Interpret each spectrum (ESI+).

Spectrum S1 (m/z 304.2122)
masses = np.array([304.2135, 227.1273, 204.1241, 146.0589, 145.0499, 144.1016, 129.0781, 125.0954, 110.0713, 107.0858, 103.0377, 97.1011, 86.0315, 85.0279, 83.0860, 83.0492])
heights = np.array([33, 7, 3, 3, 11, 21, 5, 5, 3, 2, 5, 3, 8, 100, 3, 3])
annotation = ["C15H30NO5+ precursor", "C12H19O4+ loss of C3H11NO", "", "", "C6H9O4+", "C7H14NO2+", "", "C8H13O+", "", "", "C4H7O3+", "", "", "C4H5O2+", "", ""]
-> acylcarnitine; CAR 8:0;O; C15H29NO5; [M+H]+. Elutes at 3.4 min.

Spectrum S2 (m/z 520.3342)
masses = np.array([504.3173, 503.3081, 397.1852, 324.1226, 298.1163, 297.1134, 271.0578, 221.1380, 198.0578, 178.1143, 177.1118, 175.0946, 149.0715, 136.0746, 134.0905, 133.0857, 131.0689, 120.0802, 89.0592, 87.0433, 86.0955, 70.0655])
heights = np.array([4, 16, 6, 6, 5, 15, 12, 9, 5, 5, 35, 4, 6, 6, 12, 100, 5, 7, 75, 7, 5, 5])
annotation = ["", "", "", "", "", "", "", "C10H21O5+", "", "", "C8H17O4+", "", "", "", "", "C6H13O3+", "C6H11O3+", "", "C4H9O2+", "C4H7O2+", "", ""]
-> Ion formula C22H50NO12+; adduct and structure open. Class: Organooxygen compounds. Elutes at 3.3 min.

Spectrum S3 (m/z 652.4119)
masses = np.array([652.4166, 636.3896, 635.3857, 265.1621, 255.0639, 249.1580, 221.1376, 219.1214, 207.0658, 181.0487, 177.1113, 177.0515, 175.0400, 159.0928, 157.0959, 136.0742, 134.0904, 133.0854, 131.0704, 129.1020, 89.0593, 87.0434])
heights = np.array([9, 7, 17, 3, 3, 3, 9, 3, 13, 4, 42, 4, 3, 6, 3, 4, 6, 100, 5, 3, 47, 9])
annotation = ["C28H62NO15+ precursor", "", "C28H59O15+ loss of NH3", "", "", "", "C10H21O5+", "", "", "", "C8H17O4+", "", "", "", "", "", "", "C6H13O3+", "C6H11O3+", "", "C4H9O2+", "C4H7O2+"]
-> Tentative: HO-PEG14-OH (C28H58O15, [M+NH4]+), OCCOCCOCCOCCOCCOCCOCCOCCOCCOCCOCCOCCOCCOCCO, or a close isomer. Elutes at 3.6 min.

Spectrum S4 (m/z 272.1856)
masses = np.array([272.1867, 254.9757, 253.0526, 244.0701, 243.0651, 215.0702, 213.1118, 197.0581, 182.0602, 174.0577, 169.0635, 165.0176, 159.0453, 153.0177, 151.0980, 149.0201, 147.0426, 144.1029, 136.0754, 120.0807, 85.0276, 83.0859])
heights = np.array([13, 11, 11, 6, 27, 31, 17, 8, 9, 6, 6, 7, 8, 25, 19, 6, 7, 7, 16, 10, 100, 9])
annotation = ["C14H26NO4+ precursor", "", "", "", "", "", "C11H17O4+ loss of C3H9N", "", "", "", "", "", "", "", "C9H13NO+•", "", "C9H7O2+", "", "C8H10NO+", "C8H10N+", "C4H5O2+", "C6H11+"]
-> [M+H]+ of CAR 7:1, C14H25NO4 (rule-based lipid annotation). Elutes at 3.2 min.

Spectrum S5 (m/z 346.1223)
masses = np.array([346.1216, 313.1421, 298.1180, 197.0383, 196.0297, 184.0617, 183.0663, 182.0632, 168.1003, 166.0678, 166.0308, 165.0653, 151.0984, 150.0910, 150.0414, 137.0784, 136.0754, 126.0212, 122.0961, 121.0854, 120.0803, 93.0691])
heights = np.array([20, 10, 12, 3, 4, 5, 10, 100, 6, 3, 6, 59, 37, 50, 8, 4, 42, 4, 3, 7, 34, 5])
annotation = ["C17H20N3O3S+ precursor", "C17H19N3O3+•", "C16H16N3O3+ loss of CH4S", "", "", "", "", "C9H12NOS+", "", "", "C8H8NOS+", "C8H9N2O2+", "C9H13NO+•", "C9H12NO+", "", "", "C8H10NO+", "", "", "", "C8H10N+", "C7H9+"]
-> Likely formula C17H19N3O3S ([M+H]+, ion C17H20N3O3S+). Class: Benzimidazoles. Elutes at 3.3 min.
Chance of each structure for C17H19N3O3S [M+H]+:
  COc1cc2[nH]c(SCc3ncc(C)c(OC)c3C)nc2cc1O (in silico) (0.08)
  COc1ccc2c(c1)N=C(SCc1ncc(C)c(OC)c1C)[NH+]2[O-] (0.06)
  COc1ccc2nc(SCc3ncc(C)c(OC)c3C)[nH]c2c1O (in silico) (0.03)
  not listed (0.83)

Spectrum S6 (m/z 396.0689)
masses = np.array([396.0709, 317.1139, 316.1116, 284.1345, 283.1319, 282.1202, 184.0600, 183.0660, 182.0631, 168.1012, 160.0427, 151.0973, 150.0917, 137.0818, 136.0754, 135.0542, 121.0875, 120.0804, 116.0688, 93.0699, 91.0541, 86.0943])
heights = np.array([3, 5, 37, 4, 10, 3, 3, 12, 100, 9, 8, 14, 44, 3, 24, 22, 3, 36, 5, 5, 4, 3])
annotation = ["C16H18N3O5S2+ precursor", "", "C16H18N3O2S+ loss of SO3", "", "C16H17N3O2+•", "", "", "", "C9H12NOS+", "C9H14NO2+", "C6H10NO2S+", "", "C9H12NO+", "", "C8H10NO+", "C7H7N2O+", "", "C8H10N+", "", "C7H9+", "", ""]
-> Likely formula C16H17N3O5S2 ([M+H]+, ion C16H18N3O5S2+). Elutes at 3.2 min.
Chance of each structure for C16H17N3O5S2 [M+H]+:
  COc1c(C)cnc(CSc2nc3ccc(OS(=O)(=O)O)cc3[nH]2)c1C (in silico) (0.22)
  not listed (0.78)

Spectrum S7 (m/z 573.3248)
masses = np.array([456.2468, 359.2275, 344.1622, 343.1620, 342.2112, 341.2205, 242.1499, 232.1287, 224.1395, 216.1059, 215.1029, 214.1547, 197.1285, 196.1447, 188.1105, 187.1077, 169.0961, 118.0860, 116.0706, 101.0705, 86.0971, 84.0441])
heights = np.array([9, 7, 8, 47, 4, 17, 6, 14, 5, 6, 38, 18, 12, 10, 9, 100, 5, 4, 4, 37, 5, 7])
annotation = ["", "C16H31N4O5+", "", "C16H25NO7+•", "", "", "C11H20N3O3+", "C9H18N3O4+", "C11H18N3O2+", "", "", "C10H20N3O2+", "C10H17N2O2+", "C10H18N3O+", "", "C8H15N2O3+", "C8H13N2O2+", "C5H12NO2+", "", "C4H9N2O+", "C5H12N+", "C4H6NO+"]
-> Likely formula C25H44N6O9 ([M+H]+, ion C25H45N6O9+). Elutes at 3.3 min.
Chance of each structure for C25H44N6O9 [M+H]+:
  CC(C)CC(NC(=O)C(CCC(N)=O)NC(=O)C(NC(=O)C(N)CC(=O)O)C(C)C)C(=O)NC(C(=O)O)C(C)C (in silico) (0.07)
  CCC(C)C(NC(=O)C(CCC(N)=O)NC(=O)C(NC(=O)C(N)CC(=O)O)C(C)C)C(=O)NC(C(=O)O)C(C)C (in silico) (0.04)
  not listed (0.89)

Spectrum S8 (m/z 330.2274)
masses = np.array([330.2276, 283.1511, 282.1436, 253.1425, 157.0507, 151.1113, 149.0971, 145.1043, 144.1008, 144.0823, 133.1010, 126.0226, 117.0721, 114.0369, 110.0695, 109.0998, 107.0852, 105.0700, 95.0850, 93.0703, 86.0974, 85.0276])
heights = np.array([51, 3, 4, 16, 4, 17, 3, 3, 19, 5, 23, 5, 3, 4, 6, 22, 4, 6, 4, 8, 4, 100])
annotation = ["C17H32NO5+ precursor", "", "", "C14H21O4+ loss of C3H11NO", "", "C10H15O+", "", "", "C7H14NO2+", "", "C10H13+", "", "", "", "", "", "C8H11+", "C8H9+", "", "C7H9+", "", "C4H5O2+"]
-> [M+H]+ of CAR 10:1;O, C17H31NO5 (rule-based lipid annotation). Elutes at 3.4 min.

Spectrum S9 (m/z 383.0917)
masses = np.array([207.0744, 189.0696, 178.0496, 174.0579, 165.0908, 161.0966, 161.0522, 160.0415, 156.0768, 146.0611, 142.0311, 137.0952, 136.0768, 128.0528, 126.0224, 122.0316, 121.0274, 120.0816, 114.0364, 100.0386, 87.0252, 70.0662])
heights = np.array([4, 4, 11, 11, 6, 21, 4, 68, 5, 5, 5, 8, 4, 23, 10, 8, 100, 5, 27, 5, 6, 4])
annotation = ["", "", "C9H8NO3+", "C7H12NO2S+", "C10H13O2+", "C11H13O+", "", "C6H10NO2S+", "", "", "C6H8NOS+", "C9H13O+", "", "C6H10NS+", "C2H8NO3S+", "", "C7H5O2+", "", "C5H8NS+", "C4H6NO2+", "C4H7S+", ""]
-> Likely formula C16H18N2O7S ([M+H]+, ion C16H19N2O7S+). Elutes at 3.2 min.
Chance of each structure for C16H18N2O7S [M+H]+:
  CC1(C)SC(C(NC(=O)C(=O)c2ccc(O)cc2)C(=O)O)NC1C(=O)O (in silico) (0.22)
  not listed (0.78)

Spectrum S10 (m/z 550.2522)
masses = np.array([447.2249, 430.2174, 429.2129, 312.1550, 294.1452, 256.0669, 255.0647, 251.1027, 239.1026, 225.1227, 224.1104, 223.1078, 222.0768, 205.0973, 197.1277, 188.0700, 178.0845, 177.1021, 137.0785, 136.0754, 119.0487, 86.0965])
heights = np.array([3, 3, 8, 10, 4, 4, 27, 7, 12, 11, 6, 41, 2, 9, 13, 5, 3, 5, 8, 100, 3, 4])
annotation = ["", "", "C22H29N4O5+", "C14H22N3O5+", "", "", "", "C12H15N2O4+", "C11H15N2O4+", "C11H17N2O3+", "", "C11H15N2O3+", "", "C11H13N2O2+", "C10H17N2O2+", "C11H10NO2+", "", "C10H13N2O+", "", "C8H10NO+", "", ""]
-> Likely formula C25H35N5O9 ([M+H]+, ion C25H36N5O9+). Elutes at 3.1 min.
Chance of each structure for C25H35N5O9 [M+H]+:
  CC(C)CC(NC(=O)C1CCC(=O)N1)C(=O)NC(CO)C(=O)NC(Cc1ccc(O)cc1)C(=O)NCC(=O)O (in silico) (0.12)
  CCC(C)C(NC(=O)C1CCC(=O)N1)C(=O)NC(CO)C(=O)NC(Cc1ccc(O)cc1)C(=O)NCC(=O)O (in silico) (0.04)
  not listed (0.84)

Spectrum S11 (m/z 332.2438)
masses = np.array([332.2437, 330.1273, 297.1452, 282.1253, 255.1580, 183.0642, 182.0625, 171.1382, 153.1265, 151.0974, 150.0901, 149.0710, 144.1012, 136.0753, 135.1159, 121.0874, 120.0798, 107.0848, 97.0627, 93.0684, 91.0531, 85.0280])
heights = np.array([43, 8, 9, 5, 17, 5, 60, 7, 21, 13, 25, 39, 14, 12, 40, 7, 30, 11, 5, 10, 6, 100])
annotation = ["C17H34NO5+ precursor", "", "", "", "C14H23O4+ loss of C3H11NO", "", "", "C10H19O2+", "C10H17O+", "", "C9H12NO+", "", "C7H14NO2+", "C8H10NO+", "C10H15+", "", "C8H10N+", "C8H11+", "", "", "C7H7+", "C4H5O2+"]
-> Fragments are those of a acylcarnitine. Mass fits CAR 10:0;O, C17H33NO5, as [M+H]+. Only the carbons, unsaturation and extra oxygens of the chain are known. Elutes at 3.8 min.

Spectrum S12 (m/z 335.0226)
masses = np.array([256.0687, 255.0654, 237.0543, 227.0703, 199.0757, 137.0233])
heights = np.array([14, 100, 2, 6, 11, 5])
annotation = ["", "C15H11O4+ loss of SO3", "", "C14H11O3+", "", "C7H5O3+"]
-> Likely formula C15H10O7S ([M+H]+, ion C15H11O7S+). Elutes at 3.5 min.
Chance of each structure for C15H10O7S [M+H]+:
  [3-(4-hydroxyphenyl)-4-oxochromen-7-yl] hydrogen sulfate, O=c1c(-c2ccc(O)cc2)coc2cc(OS(=O)(=O)O)ccc12 (0.19)
  Daidzein 4'-sulfate, O=c1c(-c2ccc(OS(=O)(=O)O)cc2)coc2cc(O)ccc12 (0.12)
  not listed (0.69)

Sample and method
Organism or sample type: Acinonyx jubatus
Instrument: maXis
Material: feces
Method: C18 positive ESI maXis
Health: healthy
Treatment: original diet (Special Beef)
Title: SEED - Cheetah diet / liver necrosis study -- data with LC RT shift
